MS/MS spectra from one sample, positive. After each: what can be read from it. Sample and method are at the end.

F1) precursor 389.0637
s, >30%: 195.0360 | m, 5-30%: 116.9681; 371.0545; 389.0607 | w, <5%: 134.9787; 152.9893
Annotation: Not annotated. Eluted at 9.5 min.

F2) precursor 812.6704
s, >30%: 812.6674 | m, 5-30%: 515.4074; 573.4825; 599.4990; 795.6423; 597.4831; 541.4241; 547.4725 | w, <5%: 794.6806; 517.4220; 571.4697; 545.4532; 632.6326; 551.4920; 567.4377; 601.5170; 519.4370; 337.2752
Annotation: The ion is best explained as C51H90NO6+. Eluted at 9.4 min.
Peaks: m/z 337.2752 C21H37O3+; m/z 515.4074 C33H55O4+; m/z 541.4241 C35H57O4+; m/z 545.4532 C35H61O4+; m/z 547.4725 C35H63O4+; m/z 567.4377 C37H59O4+; m/z 571.4697 C37H63O4+; m/z 601.5170 C39H69O4+; m/z 632.6326 C42H82NO2+

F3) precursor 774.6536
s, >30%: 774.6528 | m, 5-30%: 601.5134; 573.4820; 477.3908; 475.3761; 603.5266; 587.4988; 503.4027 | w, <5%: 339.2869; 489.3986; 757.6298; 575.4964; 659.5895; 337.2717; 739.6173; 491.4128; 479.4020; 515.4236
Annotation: Precursor ion composition C48H88NO6+; no structure assigned. Eluted at 9.4 min.
Peaks: m/z 337.2717 C21H37O3+; m/z 475.3761 C30H51O4+; m/z 491.4128 C31H55O4+; m/z 603.5266 C38H69NO4+•; m/z 757.6298 C48H85O6+ (NH3 lost); m/z 774.6528 precursor

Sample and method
Source: Mus musculus
Material: Sciatic Nerve
Genotype: db/db diabetic
Health: diabetic
Method: positive ion mode
Title: Metabolomics Workbench ST000667 - GNPS - Diabetic Microvascular Plasma/Tissue Comparison
